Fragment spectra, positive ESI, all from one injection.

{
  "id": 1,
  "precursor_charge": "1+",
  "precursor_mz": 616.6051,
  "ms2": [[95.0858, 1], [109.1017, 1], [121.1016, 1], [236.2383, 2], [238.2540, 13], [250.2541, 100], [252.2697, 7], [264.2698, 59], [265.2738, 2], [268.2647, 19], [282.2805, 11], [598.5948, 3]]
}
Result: Level 3: Cer 41:2;O2 | C41H79NO3 | [M+H-H2O]+. Sum composition; the individual chains are not resolved. tR 24.2 min.
Peak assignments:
- 238.2540 = C16H32N+
- 250.2541 = C17H32N+
- 252.2697 = C17H34N+
- 264.2698 = C18H34N+
- 268.2647 = C17H34NO+
- 282.2805 = C18H36NO+

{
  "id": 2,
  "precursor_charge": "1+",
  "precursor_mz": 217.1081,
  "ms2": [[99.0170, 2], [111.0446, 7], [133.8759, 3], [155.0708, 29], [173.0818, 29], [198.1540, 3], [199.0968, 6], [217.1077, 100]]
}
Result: Best formula C10H16O5 as [M+H]+; not identified further. tR 0.3 min.
Peak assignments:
- 111.0446 = C6H7O2+
- 155.0708 = C8H11O3+ loss of C2H6O2
- 173.0818 = C8H13O4+ loss of C2H4O
- 199.0968 = C10H15O4+ loss of H2O
- 217.1077 = C10H17O5+ precursor

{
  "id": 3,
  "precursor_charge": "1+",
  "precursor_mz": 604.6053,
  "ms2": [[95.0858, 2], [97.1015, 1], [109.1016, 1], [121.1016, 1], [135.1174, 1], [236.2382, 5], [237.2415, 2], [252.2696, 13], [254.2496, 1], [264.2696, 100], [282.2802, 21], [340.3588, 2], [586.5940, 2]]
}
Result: Ion formula C40H78NO2+; adduct and structure open. Class: Sphingolipids. tR 23.7 min.
Peak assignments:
- 236.2382 = C16H30N+
- 252.2696 = C17H34N+
- 264.2696 = C18H34N+
- 282.2802 = C18H36NO+

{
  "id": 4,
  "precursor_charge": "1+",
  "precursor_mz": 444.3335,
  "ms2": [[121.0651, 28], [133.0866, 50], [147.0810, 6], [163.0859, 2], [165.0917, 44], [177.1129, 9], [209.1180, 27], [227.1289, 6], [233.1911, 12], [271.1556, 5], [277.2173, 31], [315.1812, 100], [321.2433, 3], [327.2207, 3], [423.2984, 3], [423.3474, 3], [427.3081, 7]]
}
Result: Ion formula C24H46NO6+; adduct and structure open. Class: Benzene and substituted derivatives. tR 6.3 min.
Peak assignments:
- 121.0651 = C8H9O+
- 147.0810 = C10H11O+
- 165.0917 = C10H13O2+
- 209.1180 = C12H17O3+
- 227.1289 = C12H19O4+
- 233.1911 = C16H25O+
- 271.1556 = C14H23O5+
- 315.1812 = C16H27O6+
- 427.3081 = C24H43O6+ loss of NH3

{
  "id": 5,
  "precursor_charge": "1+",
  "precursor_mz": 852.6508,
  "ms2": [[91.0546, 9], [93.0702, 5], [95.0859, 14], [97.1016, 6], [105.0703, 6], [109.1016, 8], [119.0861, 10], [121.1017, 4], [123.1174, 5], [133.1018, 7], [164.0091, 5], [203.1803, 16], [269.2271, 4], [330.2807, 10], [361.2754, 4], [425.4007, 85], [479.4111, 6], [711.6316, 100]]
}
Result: Level 3: PE 44:4 | C49H90NO8P | [M+H]+. tR 24.5 min.
Peak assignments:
- 91.0546 = C7H7+
- 93.0702 = C7H9+
- 95.0859 = C7H11+
- 97.1016 = C7H13+
- 105.0703 = C8H9+
- 109.1016 = C8H13+
- 119.0861 = C9H11+
- 121.1017 = C9H13+
- 123.1174 = C9H15+
- 133.1018 = C10H13+
- 203.1803 = C15H23+
- 269.2271 = C20H29+
- 330.2807 = C22H36NO+
- 361.2754 = C23H37O3+
- 425.4007 = C27H53O3+
- 479.4111 = C30H55O4+
- 711.6316 = C47H83O4+

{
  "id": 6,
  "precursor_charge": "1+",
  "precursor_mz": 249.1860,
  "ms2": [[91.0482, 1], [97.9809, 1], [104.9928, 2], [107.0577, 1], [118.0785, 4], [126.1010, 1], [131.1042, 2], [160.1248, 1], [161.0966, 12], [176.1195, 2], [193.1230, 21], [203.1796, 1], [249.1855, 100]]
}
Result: Ion formula C16H25O2+; adduct and structure open. tR 5.9 min.
Peak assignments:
- 118.0785 = C9H10+•
- 161.0966 = C11H13O+ loss of C5H12O
- 193.1230 = C12H17O2+ loss of C4H8
- 203.1796 = C15H23+ loss of CH2O2
- 249.1855 = C16H25O2+ precursor
Candidates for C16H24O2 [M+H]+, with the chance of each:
- CCC(C)(C)C1=CC(=O)C=C(CC(C)(C)C)C1=O 11%
- COC=C1C=C(C(C)(C)C)C(=O)C(C(C)(C)C)=C1 4%
- 6-ethoxy-2,2,5,7,8-pentamethyl-3,4-dihydrochromene, CCOc1c(C)c(C)c2c(c1C)CCC(C)(C)O2 3%
- other 82%

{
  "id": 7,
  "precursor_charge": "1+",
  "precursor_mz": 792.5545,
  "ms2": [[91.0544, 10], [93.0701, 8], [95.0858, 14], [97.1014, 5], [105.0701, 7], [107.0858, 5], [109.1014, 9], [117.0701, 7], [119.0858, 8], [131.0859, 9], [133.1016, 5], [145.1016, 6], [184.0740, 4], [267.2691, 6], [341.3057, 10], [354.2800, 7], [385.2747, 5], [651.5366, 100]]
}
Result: Lipid: PE 40:6 (C45H78NO8P, [M+H]+). Sum composition; the individual chains are not resolved. tR 20.7 min.
Peak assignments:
- 91.0544 = C7H7+
- 93.0701 = C7H9+
- 95.0858 = C7H11+
- 97.1014 = C7H13+
- 105.0701 = C8H9+
- 107.0858 = C8H11+
- 109.1014 = C8H13+
- 117.0701 = C9H9+
- 119.0858 = C9H11+
- 131.0859 = C10H11+
- 133.1016 = C10H13+
- 145.1016 = C11H13+
- 267.2691 = C18H35O+
- 341.3057 = C21H41O3+
- 354.2800 = C24H36NO+
- 385.2747 = C25H37O3+
- 651.5366 = C43H71O4+

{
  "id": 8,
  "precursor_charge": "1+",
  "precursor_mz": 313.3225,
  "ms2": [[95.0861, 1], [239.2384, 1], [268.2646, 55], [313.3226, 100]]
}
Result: Likely formula C19H40N2O ([M+H]+, ion C19H41N2O+). tR 7.6 min.
Peak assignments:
- 268.2646 = C17H34NO+ loss of C2H7N
- 313.3226 = C19H41N2O+ precursor
Candidates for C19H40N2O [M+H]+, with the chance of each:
- N-[3-(dimethylamino)propyl]tetradecanamide, CCCCCCCCCCCCCC(=O)NCCCN(C)C 43%
- N-[2-(dimethylamino)ethyl]pentadecanamide, CCCCCCCCCCCCCCC(=O)NCCN(C)C 8%
- N-[2-(dimethylamino)ethyl]-N-methyltetradecanamide, CCCCCCCCCCCCCC(=O)N(C)CCN(C)C 6%
- N-[3-(dimethylamino)propyl]-2-hexyloctanamide, CCCCCCC(CCCCCC)C(=O)NCCCN(C)C 5%
- other 38%

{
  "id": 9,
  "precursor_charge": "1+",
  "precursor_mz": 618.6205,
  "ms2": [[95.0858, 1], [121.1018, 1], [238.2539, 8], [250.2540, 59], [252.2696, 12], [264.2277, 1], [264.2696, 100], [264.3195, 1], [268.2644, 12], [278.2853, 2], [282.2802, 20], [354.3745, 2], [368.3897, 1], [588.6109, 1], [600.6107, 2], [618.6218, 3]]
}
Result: Ion formula C41H80NO2+; adduct and structure open. Class: Sphingolipids. tR 25.1 min.
Peak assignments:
- 238.2539 = C16H32N+
- 250.2540 = C17H32N+
- 252.2696 = C17H34N+
- 264.2696 = C18H34N+
- 268.2644 = C17H34NO+
- 282.2802 = C18H36NO+
- 618.6218 = C41H80NO2+ precursor

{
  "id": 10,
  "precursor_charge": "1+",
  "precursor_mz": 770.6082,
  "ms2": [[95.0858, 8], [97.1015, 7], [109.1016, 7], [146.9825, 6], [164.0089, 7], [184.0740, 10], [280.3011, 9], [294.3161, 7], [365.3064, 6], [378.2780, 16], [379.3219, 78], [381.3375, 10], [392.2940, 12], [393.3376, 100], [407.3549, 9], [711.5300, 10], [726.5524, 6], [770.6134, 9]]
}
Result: Likely formula C44H84NO7P ([M+H]+, ion C44H85NO7P+). tR 23.8 min.
Peak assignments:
- 95.0858 = C7H11+
- 97.1015 = C7H13+
- 109.1016 = C8H13+
- 184.0740 = C5H15NO4P+
- 280.3011 = C19H38N+
- 294.3161 = C20H40N+
- 365.3064 = C23H41O3+
- 378.2780 = C19H41NO4P+
- 379.3219 = C24H43O3+
- 381.3375 = C24H45O3+
- 392.2940 = C20H43NO4P+
- 393.3376 = C25H45O3+
- 407.3549 = C26H47O3+
- 770.6134 = C44H85NO7P+ precursor

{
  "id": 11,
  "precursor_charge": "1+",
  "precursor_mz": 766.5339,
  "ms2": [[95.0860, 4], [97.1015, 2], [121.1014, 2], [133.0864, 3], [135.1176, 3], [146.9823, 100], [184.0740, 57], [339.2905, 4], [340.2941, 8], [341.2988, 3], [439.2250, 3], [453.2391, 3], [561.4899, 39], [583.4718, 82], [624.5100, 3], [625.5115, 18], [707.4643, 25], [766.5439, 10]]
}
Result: Ion formula C41H78NNaO8P+; adduct and structure open. Class: Glycerophospholipids. tR 18.1 min.
Peak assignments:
- 146.9823 = C2H5NaO4P+
- 339.2905 = C21H39O3+
- 561.4899 = C36H65O4+
- 707.4643 = C38H69NaO8P+ loss of C3H9N
- 766.5439 = C41H78NNaO8P+ precursor

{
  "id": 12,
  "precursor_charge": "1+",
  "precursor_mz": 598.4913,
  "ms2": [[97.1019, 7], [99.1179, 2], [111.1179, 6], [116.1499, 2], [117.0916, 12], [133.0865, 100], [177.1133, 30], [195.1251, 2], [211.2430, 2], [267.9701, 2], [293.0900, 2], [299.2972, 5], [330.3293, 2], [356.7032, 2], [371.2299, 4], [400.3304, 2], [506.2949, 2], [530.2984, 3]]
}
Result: Likely formula C31H64O9 ([M+NH4]+, ion C31H68NO9+). Class: Organooxygen compounds. tR 9.6 min.
Peak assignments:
- 97.1019 = C7H13+
- 111.1179 = C8H15+
- 117.0916 = C6H13O2+
- 371.2299 = C16H35O9+
Candidates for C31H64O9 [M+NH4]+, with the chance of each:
- CCCCCCCCCCCCCCCOCCOCCOCCOCCOCCOCCOCCOCCO 48%
- CC(C)CCCC(C)CCCC(C)CCOCCOCCOCCOCCOCCOCCOCCOCCO 7%
- other 45%

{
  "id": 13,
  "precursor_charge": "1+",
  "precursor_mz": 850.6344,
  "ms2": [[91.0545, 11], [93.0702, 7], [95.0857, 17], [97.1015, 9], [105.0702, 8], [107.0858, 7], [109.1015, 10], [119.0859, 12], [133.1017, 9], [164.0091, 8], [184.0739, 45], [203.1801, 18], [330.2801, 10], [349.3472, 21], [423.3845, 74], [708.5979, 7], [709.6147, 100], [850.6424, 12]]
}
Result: Ion formula C49H89NO8P+; adduct and structure open. Class: Glycerophospholipids. tR 23.6 min.
Peak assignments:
- 91.0545 = C7H7+
- 93.0702 = C7H9+
- 95.0857 = C7H11+
- 97.1015 = C7H13+
- 105.0702 = C8H9+
- 107.0858 = C8H11+
- 109.1015 = C8H13+
- 119.0859 = C9H11+
- 133.1017 = C10H13+
- 184.0739 = C5H15NO4P+
- 203.1801 = C15H23+
- 330.2801 = C22H36NO+
- 349.3472 = C24H45O+
- 423.3845 = C27H51O3+
- 709.6147 = C47H81O4+
- 850.6424 = C49H89NO8P+ precursor

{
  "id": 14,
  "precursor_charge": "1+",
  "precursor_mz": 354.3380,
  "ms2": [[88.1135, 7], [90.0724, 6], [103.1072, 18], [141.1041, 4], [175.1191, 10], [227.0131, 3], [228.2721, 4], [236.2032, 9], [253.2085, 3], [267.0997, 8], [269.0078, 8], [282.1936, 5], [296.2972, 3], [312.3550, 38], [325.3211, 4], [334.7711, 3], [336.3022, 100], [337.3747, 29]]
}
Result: Ion formula C22H44NO2+; adduct and structure open. tR 13.3 min.

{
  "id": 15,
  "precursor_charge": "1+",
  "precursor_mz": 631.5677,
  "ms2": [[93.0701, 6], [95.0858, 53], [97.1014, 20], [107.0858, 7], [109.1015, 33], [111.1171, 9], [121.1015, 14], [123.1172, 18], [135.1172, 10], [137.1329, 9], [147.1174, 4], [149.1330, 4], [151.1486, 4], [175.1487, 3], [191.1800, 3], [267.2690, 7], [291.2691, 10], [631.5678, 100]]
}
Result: Ion formula C41H75O4+; adduct and structure open. Class: Glycerolipids. tR 19.2 min.
Peak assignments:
- 93.0701 = C7H9+
- 95.0858 = C7H11+
- 97.1014 = C7H13+
- 107.0858 = C8H11+
- 109.1015 = C8H13+
- 111.1171 = C8H15+
- 121.1015 = C9H13+
- 123.1172 = C9H15+
- 135.1172 = C10H15+
- 137.1329 = C10H17+
- 147.1174 = C11H15+
- 149.1330 = C11H17+
- 151.1486 = C11H19+
- 175.1487 = C13H19+
- 191.1800 = C14H23+
- 267.2690 = C18H35O+
- 291.2691 = C20H35O+
- 631.5678 = C41H75O4+ precursor

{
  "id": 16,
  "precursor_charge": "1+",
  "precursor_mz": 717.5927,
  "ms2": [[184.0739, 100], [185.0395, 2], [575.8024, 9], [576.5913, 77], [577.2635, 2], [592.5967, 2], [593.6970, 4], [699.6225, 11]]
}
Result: Fragments are those of a sphingomyelin. Mass fits SM 35:1;O2, C40H81N2O6P, as [M+H]+. Sum composition; the individual chains are not resolved. tR 19.5 min.
Peak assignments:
- 184.0739 = C5H15NO4P+

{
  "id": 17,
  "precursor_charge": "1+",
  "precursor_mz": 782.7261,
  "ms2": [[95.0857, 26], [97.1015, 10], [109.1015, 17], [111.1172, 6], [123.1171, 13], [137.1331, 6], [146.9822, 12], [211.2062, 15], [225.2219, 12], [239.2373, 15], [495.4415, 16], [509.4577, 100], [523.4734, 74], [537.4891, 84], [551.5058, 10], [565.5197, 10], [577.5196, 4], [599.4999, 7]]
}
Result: Level 3: TG 45:0 | C48H92O6 | [M+NH4]+. tR 27.6 min.
Peak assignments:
- 95.0857 = C7H11+
- 97.1015 = C7H13+
- 109.1015 = C8H13+
- 111.1172 = C8H15+
- 123.1171 = C9H15+
- 137.1331 = C10H17+
- 211.2062 = C14H27O+
- 225.2219 = C15H29O+
- 239.2373 = C16H31O+
- 495.4415 = C31H59O4+
- 509.4577 = C32H61O4+
- 523.4734 = C33H63O4+
- 537.4891 = C34H65O4+
- 551.5058 = C35H67O4+
- 565.5197 = C36H69O4+

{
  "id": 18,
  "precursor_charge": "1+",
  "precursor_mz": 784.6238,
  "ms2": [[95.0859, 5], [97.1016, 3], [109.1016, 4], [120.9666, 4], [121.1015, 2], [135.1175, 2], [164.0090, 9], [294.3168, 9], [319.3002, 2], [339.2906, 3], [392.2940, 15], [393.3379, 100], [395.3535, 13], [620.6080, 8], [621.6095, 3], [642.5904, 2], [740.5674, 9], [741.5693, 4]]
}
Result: Likely formula C45H86NO7P ([M+H]+, ion C45H87NO7P+). Class: Glycerophospholipids. tR 24.2 min.
Peak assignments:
- 95.0859 = C7H11+
- 109.1016 = C8H13+
- 294.3168 = C20H40N+
- 392.2940 = C20H43NO4P+
- 393.3379 = C25H45O3+
- 395.3535 = C25H47O3+

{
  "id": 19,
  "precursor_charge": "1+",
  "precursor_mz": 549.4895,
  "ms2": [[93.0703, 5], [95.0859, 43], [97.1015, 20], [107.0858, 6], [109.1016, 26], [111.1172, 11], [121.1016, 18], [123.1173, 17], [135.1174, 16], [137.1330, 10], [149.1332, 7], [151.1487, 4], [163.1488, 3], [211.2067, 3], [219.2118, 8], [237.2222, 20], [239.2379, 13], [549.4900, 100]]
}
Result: Ion formula C35H65O4+; adduct and structure open. tR 14.8 min.
Peak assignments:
- 93.0703 = C7H9+
- 95.0859 = C7H11+
- 97.1015 = C7H13+
- 107.0858 = C8H11+
- 109.1016 = C8H13+
- 111.1172 = C8H15+
- 121.1016 = C9H13+
- 123.1173 = C9H15+
- 135.1174 = C10H15+
- 137.1330 = C10H17+
- 149.1332 = C11H17+
- 151.1487 = C11H19+
- 163.1488 = C12H19+
- 211.2067 = C14H27O+
- 219.2118 = C16H27+
- 237.2222 = C16H29O+
- 239.2379 = C16H31O+
- 549.4900 = C35H65O4+ precursor

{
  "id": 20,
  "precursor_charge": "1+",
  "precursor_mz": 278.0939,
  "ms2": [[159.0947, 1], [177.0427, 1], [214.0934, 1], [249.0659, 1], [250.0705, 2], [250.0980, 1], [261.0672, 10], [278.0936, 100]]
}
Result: Ion formula C16H12N3O2+; adduct and structure open. tR 3.8 min.
Peak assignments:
- 249.0659 = C15H9N2O2+ loss of CH3N
- 250.0980 = C15H12N3O+ loss of CO
- 261.0672 = C16H9N2O2+ loss of NH3
- 278.0936 = C16H12N3O2+ precursor
Candidates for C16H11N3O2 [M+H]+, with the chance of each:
- Sclerotigenin, O=c1c2ccccc2nc2n1-c1ccccc1C(O)=NC2 17%
- other 83%

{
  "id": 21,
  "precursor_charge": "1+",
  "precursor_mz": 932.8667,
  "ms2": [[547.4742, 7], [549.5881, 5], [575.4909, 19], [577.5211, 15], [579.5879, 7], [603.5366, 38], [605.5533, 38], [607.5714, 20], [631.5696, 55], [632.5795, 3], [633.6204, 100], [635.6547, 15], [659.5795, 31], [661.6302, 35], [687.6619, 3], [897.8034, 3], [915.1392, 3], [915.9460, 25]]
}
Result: Lipid: TG 56:2 (C59H110O6, [M+NH4]+). Sum composition; the individual chains are not resolved. tR 29.2 min.
Peak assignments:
- 547.4742 = C35H63O4+
- 575.4909 = C36H65NO4+•
- 577.5211 = C37H69O4+
- 603.5366 = C39H71O4+
- 605.5533 = C39H73O4+
- 631.5696 = C41H75O4+
- 633.6204 = C42H81O3+

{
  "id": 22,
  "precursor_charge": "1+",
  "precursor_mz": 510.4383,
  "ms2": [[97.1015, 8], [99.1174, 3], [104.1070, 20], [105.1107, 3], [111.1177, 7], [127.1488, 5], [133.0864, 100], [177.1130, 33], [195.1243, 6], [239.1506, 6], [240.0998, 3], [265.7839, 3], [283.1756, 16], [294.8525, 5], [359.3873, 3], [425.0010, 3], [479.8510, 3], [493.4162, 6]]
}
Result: Ion formula C27H60NO7+; adduct and structure open. Class: Organooxygen compounds. tR 10.0 min.
Peak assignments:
- 97.1015 = C7H13+
- 111.1177 = C8H15+
- 127.1488 = C9H19+
- 195.1243 = C8H19O5+
- 239.1506 = C10H23O6+
- 283.1756 = C12H27O7+

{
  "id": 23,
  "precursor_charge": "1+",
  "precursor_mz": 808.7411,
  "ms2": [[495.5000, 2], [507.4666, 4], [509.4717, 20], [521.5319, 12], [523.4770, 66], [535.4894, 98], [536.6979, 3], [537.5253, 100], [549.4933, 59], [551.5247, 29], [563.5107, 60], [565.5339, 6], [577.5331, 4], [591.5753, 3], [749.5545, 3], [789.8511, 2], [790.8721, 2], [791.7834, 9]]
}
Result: Level 3: TG 47:1 | C50H94O6 | [M+NH4]+. tR 27.6 min.
Peak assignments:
- 521.5319 = C35H69O2+
- 537.5253 = C35H69O3+

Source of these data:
Species: Homo sapiens
Mass spectrometer: LTQ Orbitrap Velos
Strain: HEK293T
Treatment: viral protein NSP10 plasmid
Material: cells
Time: 48 h
Data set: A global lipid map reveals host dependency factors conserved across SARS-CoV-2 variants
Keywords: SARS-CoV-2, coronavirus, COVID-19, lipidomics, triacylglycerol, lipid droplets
